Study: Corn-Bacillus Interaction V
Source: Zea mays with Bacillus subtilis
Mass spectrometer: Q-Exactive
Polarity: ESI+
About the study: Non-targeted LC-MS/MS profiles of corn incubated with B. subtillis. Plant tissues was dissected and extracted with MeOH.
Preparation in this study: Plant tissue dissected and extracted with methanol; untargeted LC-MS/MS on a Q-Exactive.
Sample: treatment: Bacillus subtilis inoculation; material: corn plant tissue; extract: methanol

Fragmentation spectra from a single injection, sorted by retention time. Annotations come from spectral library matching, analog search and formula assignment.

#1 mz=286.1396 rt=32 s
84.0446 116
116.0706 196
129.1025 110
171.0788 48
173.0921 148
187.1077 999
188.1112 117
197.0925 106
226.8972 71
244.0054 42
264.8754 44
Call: C12H20N3O5+; most likely C12H19N3O5 as [M+H]+. No structure assigned. Estimated probability 0.97.
Annotated peaks: 197.0925 = C9H13N2O3+ (C3H7NO2 lost) | 187.1077 = C8H15N2O3+ (C4H5NO2 lost) | 173.0921 = C7H13N2O3+ | 129.1025 = C6H13N2O+ | 116.0706 = C5H10NO2+ | 84.0446 = C4H6NO+

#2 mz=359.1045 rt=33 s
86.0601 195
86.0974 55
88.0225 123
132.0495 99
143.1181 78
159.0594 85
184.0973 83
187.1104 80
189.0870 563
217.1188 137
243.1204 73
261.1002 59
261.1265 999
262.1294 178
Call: C11H24N2O7PS+; most likely C11H23N2O7PS as [M+H]+. No structure assigned. Estimated probability 0.91.
Ranked candidates for C11H23N2O7PS [M+H]+: 47% Phosphopantetheine, CC(C)(COP(=O)(O)O)C(O)C(=O)NCCC(=O)NCCS | 5% 4'-Phosphopantetheine, CC(C)(COO[PH](=O)O)C(O)C(=O)NCCC(=O)NCCS | 48% none of these
Annotated peaks: 261.1265 = C11H21N2O3S+ (H3PO4 lost) | 261.1002 = C10H18N2O4P+ (CH6O3S lost) | 217.1188 = C9H17N2O4+ | 184.0973 = C9H14NO3+ | 159.0594 = C6H11N2OS+ | 143.1181 = C7H15N2O+ | 88.0225 = C3H6NS+ | 86.0974 = C5H12N+ | 86.0601 = C4H8NO+

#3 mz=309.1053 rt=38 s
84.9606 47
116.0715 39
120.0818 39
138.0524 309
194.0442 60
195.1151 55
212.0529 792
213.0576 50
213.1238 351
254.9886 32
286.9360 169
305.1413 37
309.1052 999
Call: C12H18N2NaO6+; most likely C12H18N2O6 as [M+Na]+. No structure assigned. Estimated probability 0.91.
Ranked candidates for C12H18N2O6 [M+Na]+: 21% CC(=O)NC(CCC(=O)O)C(=O)N1CCCC1C(=O)O (in silico) | 79% none of these
Annotated peaks: 309.1052 = C12H18N2NaO6+ precursor | 213.1238 = C10H17N2O3+ (C2HNaO3 lost) | 212.0529 = C7H11NNaO5+ (C5H7NO lost) | 194.0442 = C9H8NO4+ | 138.0524 = C5H9NNaO2+ | 120.0818 = C8H10N+ | 116.0715 = C5H10NO2+

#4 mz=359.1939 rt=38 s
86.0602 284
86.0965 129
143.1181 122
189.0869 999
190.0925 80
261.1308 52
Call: C15H27N4O6+; most likely C15H26N4O6 as [M+H]+. No structure assigned. Estimated probability 0.99.
Ranked candidates for C15H26N4O6 [M+H]+: 10% CC(C)CC(NC(=O)CN)C(=O)N1CC(O)CC1C(=O)NCC(=O)O (in silico) | 4% CCC(C)C(NC(=O)CN)C(=O)N1CC(O)CC1C(=O)NCC(=O)O (in silico) | 86% none of these
Annotated peaks: 189.0869 = C7H13N2O4+ | 143.1181 = C7H15N2O+ | 86.0965 = C5H12N+ | 86.0602 = C4H8NO+

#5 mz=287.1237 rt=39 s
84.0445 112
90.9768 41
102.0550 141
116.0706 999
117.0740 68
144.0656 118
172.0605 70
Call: C12H19N2O6+; most likely C12H18N2O6 as [M+H]+. No structure assigned. Estimated probability 0.99.
Ranked candidates for C12H18N2O6 [M+H]+: 15% CC(=O)NC(CCC(=O)O)C(=O)N1CCCC1C(=O)O (in silico) | 85% none of these
Annotated peaks: 172.0605 = C7H10NO4+ | 144.0656 = C6H10NO3+ | 116.0706 = C5H10NO2+ | 102.0550 = C4H8NO2+ | 84.0445 = C4H6NO+

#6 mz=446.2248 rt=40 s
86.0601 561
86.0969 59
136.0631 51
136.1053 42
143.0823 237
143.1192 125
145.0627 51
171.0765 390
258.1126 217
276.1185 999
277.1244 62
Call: C18H32N5O8+; most likely C18H31N5O8 as [M+H]+. No structure assigned. Estimated probability 0.98.
Ranked candidates for C18H31N5O8 [M+H]+: 7% CC(C)CC(NC(=O)CN)C(=O)N1CC(O)CC1C(=O)NCC(=O)NC(CO)C(=O)O (in silico) | 4% CCC(C)C(NC(=O)CN)C(=O)N1CC(O)CC1C(=O)NCC(=O)NC(CO)C(=O)O (in silico) | 89% none of these
Annotated peaks: 276.1185 = C10H18N3O6+ | 258.1126 = C15H16NO3+ | 171.0765 = C7H11N2O3+ | 143.0823 = C6H11N2O2+ | 86.0969 = C5H12N+ | 86.0601 = C4H8NO+

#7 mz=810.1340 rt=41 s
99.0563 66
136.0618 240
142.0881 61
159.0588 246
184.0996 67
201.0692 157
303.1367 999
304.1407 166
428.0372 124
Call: Level 2: Acetyl-CoA | C23H38N7O17P3S | [M+H]+ | CC(=O)SCCNC(=O)CCNC(=O)C(O)C(C)(C)COP(=O)(O)OP(=O)(O)OCC1OC(n2cnc3c(N)ncnc32)C(O)C1OP(=O)(O)O Regioisomers cannot be ruled out by MS2.
Annotated peaks: 159.0588 = C6H11N2OS+ | 136.0618 = C5H6N5+ protonated adenine | 99.0563 = C4H7N2O+

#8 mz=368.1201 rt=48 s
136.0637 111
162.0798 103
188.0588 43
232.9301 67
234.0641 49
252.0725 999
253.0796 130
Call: C14H18N5O7+; most likely C14H17N5O7 as [M+H]+. No structure assigned. Estimated probability 0.98.
Ranked candidates for C14H17N5O7 [M+H]+: 21% O=C(O)CC(Nc1ncnc2c1ncn2C1CC(O)C(CO)O1)C(=O)O (in silico) | 79% none of these
Annotated peaks: 253.0796 = C9H11N5O4+• | 252.0725 = C9H10N5O4+ | 162.0798 = C9H10N2O+• | 136.0637 = C7H8N2O+•
